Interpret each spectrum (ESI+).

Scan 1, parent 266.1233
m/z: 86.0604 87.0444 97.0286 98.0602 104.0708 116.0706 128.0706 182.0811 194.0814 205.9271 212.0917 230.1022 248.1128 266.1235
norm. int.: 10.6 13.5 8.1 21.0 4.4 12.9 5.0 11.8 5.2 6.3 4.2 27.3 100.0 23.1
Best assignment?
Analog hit: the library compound | O=CC(NCC(O)CO)C(O)C(O)C(O)CO | [M+H]+ | delta +12.0000 | +C. That gives C10H19NO7 ([M+H]+). The link is tentative. Retention 17 s.
Annotated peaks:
- 86.0604 C4H8NO+
- 97.0286 C5H5O2+
- 98.0602 C5H8NO+
- 104.0708 C4H10NO2+
- 116.0706 C5H10NO2+
- 128.0706 C6H10NO2+
- 182.0811 C9H12NO3+ loss of CH8O4
- 194.0814 C10H12NO3+ loss of H8O4
- 212.0917 C10H14NO4+ loss of 3 H2O
- 230.1022 C10H16NO5+ loss of 2 H2O
- 248.1128 C10H18NO6+ loss of H2O
- 266.1235 precursor

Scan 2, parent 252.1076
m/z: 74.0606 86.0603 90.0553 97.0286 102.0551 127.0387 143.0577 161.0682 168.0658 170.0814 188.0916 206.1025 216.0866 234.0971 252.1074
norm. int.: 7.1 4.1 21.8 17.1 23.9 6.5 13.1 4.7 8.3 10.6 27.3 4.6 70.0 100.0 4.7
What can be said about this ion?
Likely formula C9H17NO7 ([M+H]+, ion C9H18NO7+). Confidence 0.99. Retention 18 s.
Ranked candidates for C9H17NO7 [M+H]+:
- N-(1-Deoxy-1-fructosyl)alanine, CC(NCC1(O)OC(CO)C(O)C1O)C(=O)O (17%)
- N-(1-deoxy-fructopyranos-1-yl)-alanine betaine, CC(NCC1(O)OCC(O)C(O)C1O)C(=O)O (11%)
- CC(NCC(=O)C(O)C(O)C(O)CO)C(=O)O (6%)
- CC(NC(C=O)C(O)C(O)C(O)CO)C(=O)O (4%)
- CC(NC1(CO)OCC(O)C(O)C1O)C(=O)O (4%)
- none of these (58%)
Annotated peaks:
- 74.0606 C3H8NO+
- 86.0603 C4H8NO+
- 90.0553 C3H8NO2+
- 97.0286 C5H5O2+
- 102.0551 C4H8NO2+
- 127.0387 C6H7O3+
- 168.0658 C8H10NO3+ loss of CH8O4
- 170.0814 C8H12NO3+ loss of CH6O4
- 188.0916 C8H14NO4+ loss of CH2O2 + H2O
- 206.1025 C8H16NO5+ loss of CH2O2
- 216.0866 C9H14NO5+ loss of 2 H2O
- 234.0971 C9H16NO6+ loss of H2O
- 252.1074 precursor

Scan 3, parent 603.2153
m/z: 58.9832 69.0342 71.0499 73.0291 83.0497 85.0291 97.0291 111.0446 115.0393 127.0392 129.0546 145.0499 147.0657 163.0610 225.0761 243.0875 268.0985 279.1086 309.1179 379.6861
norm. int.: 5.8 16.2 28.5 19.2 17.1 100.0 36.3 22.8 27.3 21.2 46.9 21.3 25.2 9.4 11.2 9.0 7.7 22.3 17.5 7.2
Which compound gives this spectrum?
The ion is C23H39O18+. Confidence 0.98. Retention 89 s.
Annotated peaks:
- 69.0342 C4H5O+
- 71.0499 C4H7O+
- 73.0291 C3H5O2+
- 83.0497 C5H7O+
- 85.0291 C4H5O2+
- 97.0291 C5H5O2+
- 111.0446 C6H7O2+
- 115.0393 C5H7O3+
- 127.0392 C6H7O3+
- 129.0546 C6H9O3+
- 145.0499 C6H9O4+
- 147.0657 C6H11O4+
- 163.0610 C6H11O5+
- 225.0761 C11H13O5+
- 243.0875 C11H15O6+
- 279.1086 C11H19O8+
- 309.1179 C12H21O9+

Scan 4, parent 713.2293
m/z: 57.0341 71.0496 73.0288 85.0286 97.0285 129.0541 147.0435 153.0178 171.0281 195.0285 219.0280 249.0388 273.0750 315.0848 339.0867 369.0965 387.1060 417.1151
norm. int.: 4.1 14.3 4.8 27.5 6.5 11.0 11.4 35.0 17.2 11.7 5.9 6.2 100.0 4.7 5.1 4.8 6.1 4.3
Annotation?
Likely formula C32H40O18 ([M+H]+, ion C32H41O18+). Likely class: Flavonoids. Confidence 0.97. Retention 94 s.
Ranked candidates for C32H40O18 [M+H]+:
- CC1OC(OC2C(O)C(COC3OCC(O)C(O)C3O)OC(Oc3cc(O)c4c(c3)OC(c3ccc(O)cc3)CC4=O)C2O)C(O)C(O)C1O (8%)
- Theaflavanoside II, CC1OC(OC2C(Oc3cc(O)c4c(c3)OC(c3ccc(O)cc3)CC4=O)OC(COC3OCC(O)C(O)C3O)C(O)C2O)C(O)C(O)C1O (5%)
- none of these (87%)
Annotated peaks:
- 57.0341 C3H5O+
- 71.0496 C4H7O+
- 73.0288 C3H5O2+
- 85.0286 C4H5O2+
- 97.0285 C5H5O2+
- 129.0541 C6H9O3+
- 147.0435 C9H7O2+
- 153.0178 C7H5O4+
- 171.0281 C7H7O5+
- 195.0285 C9H7O5+
- 219.0280 C11H7O5+
- 249.0388 C12H9O6+
- 273.0750 C15H13O5+
- 315.0848 C17H15O6+
- 339.0867 C19H15O6+
- 369.0965 C20H17O7+
- 387.1060 C20H19O8+
- 417.1151 C21H21O9+

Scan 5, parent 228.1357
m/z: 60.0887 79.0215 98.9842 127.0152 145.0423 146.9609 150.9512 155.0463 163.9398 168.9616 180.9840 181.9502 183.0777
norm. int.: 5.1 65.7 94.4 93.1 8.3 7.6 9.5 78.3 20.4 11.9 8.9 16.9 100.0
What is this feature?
Likely formula C8H19O4P ([M+NH4]+, ion C8H23NO4P+). Confidence 0.97. Retention 112 s.
Annotated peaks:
- 98.9842 H4O4P+
- 127.0152 C2H8O4P+
- 155.0463 C4H12O4P+ loss of C4H11N
- 183.0777 C6H16O4P+ loss of C2H7N

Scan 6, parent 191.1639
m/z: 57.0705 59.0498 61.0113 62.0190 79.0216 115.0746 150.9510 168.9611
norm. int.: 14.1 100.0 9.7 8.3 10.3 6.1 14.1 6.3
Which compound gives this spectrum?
Likely formula C10H22O3 ([M+H]+, ion C10H23O3+). Confidence 0.94. Retention 154 s.
Ranked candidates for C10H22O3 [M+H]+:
- 3-(3-butoxypropoxy)propan-1-ol, CCCCOCCCOCCCO (in silico) (7%)
- 1-(1-butoxypropan-2-yloxy)propan-2-ol, CCCCOCC(C)OCC(C)O (6%)
- 2-(3-butoxypropoxy)propan-2-ol, CCCCOCCCOC(C)(C)O (5%)
- none of these (82%)
Annotated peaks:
- 57.0705 C4H9+
- 59.0498 C3H7O+

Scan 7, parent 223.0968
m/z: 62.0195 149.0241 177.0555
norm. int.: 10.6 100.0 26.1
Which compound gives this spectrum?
Best structure, with high confidence: Diethyl phthalate, CCOC(=O)c1ccccc1C(=O)OCC (C12H14O4, [M+H]+). Confidence 0.90. Retention 199 s.
Ranked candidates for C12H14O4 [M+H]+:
- Diethyl phthalate, CCOC(=O)c1ccccc1C(=O)OCC (90%)
- 3,3-diethoxy-2-benzofuran-1-one, CCOC1(OCC)OC(=O)c2ccccc21 (5%)
- none of these (5%)
Annotated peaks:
- 149.0241 C8H5O3+ loss of C4H10O
- 177.0555 C10H9O3+ loss of C2H6O

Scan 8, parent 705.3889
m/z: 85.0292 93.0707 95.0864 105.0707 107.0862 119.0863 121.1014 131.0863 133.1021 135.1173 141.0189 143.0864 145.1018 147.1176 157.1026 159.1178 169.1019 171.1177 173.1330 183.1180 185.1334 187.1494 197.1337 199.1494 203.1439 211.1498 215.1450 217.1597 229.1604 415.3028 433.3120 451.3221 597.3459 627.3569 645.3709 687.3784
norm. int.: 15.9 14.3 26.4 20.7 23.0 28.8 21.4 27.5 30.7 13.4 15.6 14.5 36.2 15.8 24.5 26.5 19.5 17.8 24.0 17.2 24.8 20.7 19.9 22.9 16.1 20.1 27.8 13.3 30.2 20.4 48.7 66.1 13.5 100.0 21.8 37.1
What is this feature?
Formula only (level 4): ion C42H52F3N2O4+; adduct uncertain. Retention 203 s.
Annotated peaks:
- 85.0292 C4H5O2+
- 95.0864 C7H11+
- 141.0189 C6H5O4+
- 157.1026 C9H14FO+
- 215.1450 C12H20FO2+
- 687.3784 C42H50F3N2O3+ loss of H2O

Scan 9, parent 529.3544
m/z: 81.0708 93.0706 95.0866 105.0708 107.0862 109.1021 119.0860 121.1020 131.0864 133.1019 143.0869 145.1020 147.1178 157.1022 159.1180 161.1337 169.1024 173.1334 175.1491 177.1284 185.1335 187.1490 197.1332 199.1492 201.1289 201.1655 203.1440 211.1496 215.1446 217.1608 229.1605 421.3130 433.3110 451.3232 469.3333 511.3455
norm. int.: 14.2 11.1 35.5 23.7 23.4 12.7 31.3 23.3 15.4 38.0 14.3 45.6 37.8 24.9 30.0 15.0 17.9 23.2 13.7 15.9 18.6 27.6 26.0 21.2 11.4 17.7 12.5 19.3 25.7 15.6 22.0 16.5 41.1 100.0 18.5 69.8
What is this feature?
The ion is C32H49O6+. Confidence 0.99. Retention 204 s.
Annotated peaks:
- 81.0708 C6H9+
- 93.0706 C7H9+
- 95.0866 C7H11+
- 105.0708 C8H9+
- 107.0862 C8H11+
- 109.1021 C8H13+
- 119.0860 C9H11+
- 121.1020 C9H13+
- 131.0864 C10H11+
- 133.1019 C10H13+
- 143.0869 C11H11+
- 145.1020 C11H13+
- 147.1178 C11H15+
- 157.1022 C12H13+
- 159.1180 C12H15+
- 161.1337 C12H17+
- 169.1024 C13H13+
- 173.1334 C13H17+
- 175.1491 C13H19+
- 177.1284 C12H17O+
- 185.1335 C14H17+
- 187.1490 C14H19+
- 197.1332 C15H17+
- 199.1492 C15H19+
- 201.1289 C14H17O+
- 201.1655 C15H21+
- 203.1440 C14H19O+
- 211.1496 C16H19+
- 215.1446 C15H19O+
- 229.1605 C16H21O+
- 421.3130 C29H41O2+
- 433.3110 C30H41O2+ loss of C2H8O4
- 451.3232 C30H43O3+ loss of C2H6O3
- 469.3333 C30H45O4+ loss of C2H4O2
- 511.3455 C32H47O5+ loss of H2O

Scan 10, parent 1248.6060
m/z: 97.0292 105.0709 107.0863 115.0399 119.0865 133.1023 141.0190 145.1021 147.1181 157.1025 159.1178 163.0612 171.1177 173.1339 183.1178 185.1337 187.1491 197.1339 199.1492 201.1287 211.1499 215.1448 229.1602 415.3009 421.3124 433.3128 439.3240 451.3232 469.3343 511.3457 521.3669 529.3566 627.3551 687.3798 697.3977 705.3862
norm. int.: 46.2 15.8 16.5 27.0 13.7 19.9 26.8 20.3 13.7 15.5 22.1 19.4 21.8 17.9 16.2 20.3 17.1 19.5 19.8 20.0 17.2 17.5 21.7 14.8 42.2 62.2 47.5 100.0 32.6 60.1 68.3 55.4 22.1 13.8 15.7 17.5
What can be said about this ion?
The ion is C59H94NO27+. Confidence 0.94. Retention 204 s.
Annotated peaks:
- 97.0292 C5H5O2+
- 105.0709 C8H9+
- 107.0863 C8H11+
- 115.0399 C5H7O3+
- 119.0865 C9H11+
- 133.1023 C10H13+
- 141.0190 C6H5O4+
- 145.1021 C11H13+
- 147.1181 C11H15+
- 157.1025 C12H13+
- 159.1178 C12H15+
- 163.0612 C6H11O5+
- 171.1177 C13H15+
- 173.1339 C13H17+
- 183.1178 C14H15+
- 185.1337 C14H17+
- 187.1491 C14H19+
- 197.1339 C15H17+
- 199.1492 C15H19+
- 201.1287 C14H17O+
- 211.1499 C16H19+
- 215.1448 C15H19O+
- 229.1602 C16H21O+
- 415.3009 C30H39O+

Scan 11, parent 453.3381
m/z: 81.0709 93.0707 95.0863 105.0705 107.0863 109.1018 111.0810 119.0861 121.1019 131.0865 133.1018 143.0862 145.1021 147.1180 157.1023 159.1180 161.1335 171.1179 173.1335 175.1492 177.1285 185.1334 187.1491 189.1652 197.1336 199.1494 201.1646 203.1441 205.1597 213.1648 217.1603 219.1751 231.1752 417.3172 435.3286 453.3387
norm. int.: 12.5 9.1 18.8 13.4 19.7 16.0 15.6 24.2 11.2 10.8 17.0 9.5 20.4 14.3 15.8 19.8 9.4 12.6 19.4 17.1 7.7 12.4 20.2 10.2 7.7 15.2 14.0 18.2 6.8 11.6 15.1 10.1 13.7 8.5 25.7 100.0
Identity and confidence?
The ion is C30H45O3+. Confidence 1.00. Retention 209 s.
Annotated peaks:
- 81.0709 C6H9+
- 93.0707 C7H9+
- 95.0863 C7H11+
- 105.0705 C8H9+
- 107.0863 C8H11+
- 109.1018 C8H13+
- 111.0810 C7H11O+
- 119.0861 C9H11+
- 121.1019 C9H13+
- 131.0865 C10H11+
- 133.1018 C10H13+
- 143.0862 C11H11+
- 145.1021 C11H13+
- 147.1180 C11H15+
- 157.1023 C12H13+
- 159.1180 C12H15+
- 161.1335 C12H17+
- 171.1179 C13H15+
- 173.1335 C13H17+
- 175.1492 C13H19+
- 177.1285 C12H17O+
- 185.1334 C14H17+
- 187.1491 C14H19+
- 189.1652 C14H21+
- 197.1336 C15H17+
- 199.1494 C15H19+
- 201.1646 C15H21+
- 203.1441 C14H19O+
- 205.1597 C14H21O+
- 213.1648 C16H21+
- 217.1603 C15H21O+
- 219.1751 C15H23O+
- 231.1752 C16H23O+
- 417.3172 C30H41O+ loss of 2 H2O
- 435.3286 C30H43O2+ loss of H2O
- 453.3387 precursor

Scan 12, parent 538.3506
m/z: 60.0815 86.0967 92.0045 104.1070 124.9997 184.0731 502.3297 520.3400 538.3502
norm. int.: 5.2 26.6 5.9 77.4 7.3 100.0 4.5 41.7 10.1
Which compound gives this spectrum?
Lipid LPC 18:1;O (C26H52NO8P, [M+H]+); chains and positions are not fixed. Confidence 0.90. Retention 225 s.
Annotated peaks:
- 60.0815 C3H10N+
- 86.0967 C5H12N+
- 104.1070 C5H14NO+
- 124.9997 C2H6O4P+
- 184.0731 C5H15NO4P+
- 502.3297 C26H49NO6P+ loss of 2 H2O
- 520.3400 C26H51NO7P+ loss of H2O
- 538.3502 precursor

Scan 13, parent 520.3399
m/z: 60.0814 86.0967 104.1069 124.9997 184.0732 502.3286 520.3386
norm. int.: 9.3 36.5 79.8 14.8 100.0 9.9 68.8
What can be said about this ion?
Level 3: LPC 18:2 | C26H50NO7P | [M+H]+. The chain is known only by its carbons and double bonds. Retention 273 s.
Annotated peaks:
- 60.0814 C3H10N+
- 86.0967 C5H12N+
- 104.1069 C5H14NO+
- 124.9997 C2H6O4P+
- 184.0732 C5H15NO4P+
- 502.3286 C26H49NO6P+ loss of H2O
- 520.3386 precursor

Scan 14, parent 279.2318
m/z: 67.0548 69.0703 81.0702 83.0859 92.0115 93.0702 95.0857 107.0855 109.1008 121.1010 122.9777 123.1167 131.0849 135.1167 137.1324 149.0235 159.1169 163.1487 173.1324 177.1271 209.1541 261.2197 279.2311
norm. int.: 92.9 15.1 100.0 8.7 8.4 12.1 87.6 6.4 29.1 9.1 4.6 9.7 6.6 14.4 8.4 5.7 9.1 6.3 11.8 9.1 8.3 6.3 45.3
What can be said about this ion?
The ion is C18H31O2+. Confidence 1.00. Retention 274 s.
Annotated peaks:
- 67.0548 C5H7+
- 69.0703 C5H9+
- 81.0702 C6H9+
- 83.0859 C6H11+
- 93.0702 C7H9+
- 95.0857 C7H11+
- 107.0855 C8H11+
- 109.1008 C8H13+
- 121.1010 C9H13+
- 123.1167 C9H15+
- 131.0849 C10H11+
- 135.1167 C10H15+
- 137.1324 C10H17+
- 163.1487 C12H19+
- 177.1271 C12H17O+
- 209.1541 C13H21O2+ loss of C5H10
- 261.2197 C18H29O+ loss of H2O
- 279.2311 precursor

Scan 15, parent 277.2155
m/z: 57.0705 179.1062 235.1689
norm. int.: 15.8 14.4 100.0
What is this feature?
Likely formula C18H28O2 ([M+H]+, ion C18H29O2+). Confidence 0.97. Retention 279 s.
Annotated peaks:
- 57.0705 C4H9+
- 179.1062 C11H15O2+ loss of C7H14
- 235.1689 C15H23O2+ loss of C3H6

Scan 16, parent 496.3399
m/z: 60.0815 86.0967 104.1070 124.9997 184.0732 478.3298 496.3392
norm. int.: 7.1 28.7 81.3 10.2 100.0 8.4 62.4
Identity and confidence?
Lipid: LPC 16:0 (C24H50NO7P, [M+H]+). Branching and the place of the chain on the backbone are not determined. Retention 288 s.
Annotated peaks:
- 60.0815 C3H10N+
- 86.0967 C5H12N+
- 104.1070 C5H14NO+
- 124.9997 C2H6O4P+
- 184.0732 C5H15NO4P+
- 478.3298 C24H49NO6P+ loss of H2O
- 496.3392 precursor

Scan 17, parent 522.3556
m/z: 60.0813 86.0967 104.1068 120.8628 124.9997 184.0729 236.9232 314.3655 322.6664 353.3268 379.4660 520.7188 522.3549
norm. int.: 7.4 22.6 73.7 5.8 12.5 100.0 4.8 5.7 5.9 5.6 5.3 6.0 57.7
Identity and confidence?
Fragments are those of a lysophosphatidylcholine. Mass fits LPC 18:1, C26H52NO7P, as [M+H]+. Retention 300 s.
Annotated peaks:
- 60.0813 C3H10N+
- 86.0967 C5H12N+
- 104.1068 C5H14NO+
- 124.9997 C2H6O4P+
- 184.0729 C5H15NO4P+
- 522.3549 precursor

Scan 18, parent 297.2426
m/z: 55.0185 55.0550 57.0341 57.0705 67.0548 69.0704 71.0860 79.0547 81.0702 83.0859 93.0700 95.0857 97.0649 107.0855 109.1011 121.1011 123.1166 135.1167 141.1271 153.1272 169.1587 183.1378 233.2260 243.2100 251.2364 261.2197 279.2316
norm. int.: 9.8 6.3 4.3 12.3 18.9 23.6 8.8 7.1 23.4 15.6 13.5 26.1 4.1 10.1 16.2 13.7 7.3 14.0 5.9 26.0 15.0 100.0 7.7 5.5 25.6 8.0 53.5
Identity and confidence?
The ion is C18H33O3+. Confidence 1.00. Retention 303 s.
Annotated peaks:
- 55.0185 C3H3O+
- 55.0550 C4H7+
- 57.0341 C3H5O+
- 57.0705 C4H9+
- 67.0548 C5H7+
- 69.0704 C5H9+
- 71.0860 C5H11+
- 79.0547 C6H7+
- 81.0702 C6H9+
- 83.0859 C6H11+
- 93.0700 C7H9+
- 95.0857 C7H11+
- 97.0649 C6H9O+
- 107.0855 C8H11+
- 109.1011 C8H13+
- 121.1011 C9H13+
- 123.1166 C9H15+
- 135.1167 C10H15+
- 141.1271 C9H17O+
- 153.1272 C10H17O+
- 169.1587 C11H21O+
- 183.1378 C11H19O2+
- 233.2260 C17H29+ loss of CH2O2 + H2O
- 243.2100 C18H27+ loss of 3 H2O
- 251.2364 C17H31O+ loss of CH2O2
- 261.2197 C18H29O+ loss of 2 H2O
- 279.2316 C18H31O2+ loss of H2O

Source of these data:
MS platform: LTQ Orbitrap
Preparation in this study: Purified compounds analysed on an LTQ Orbitrap in positive mode.
Sample metadata: method: LTQ Orbitrap, positive mode; run type: standard; material: purified plant natural compounds
Data set: MSMS-Chooser-[PF077-STDS-01]
Tags: Natural Products, Plant isolated compounds
MassIVE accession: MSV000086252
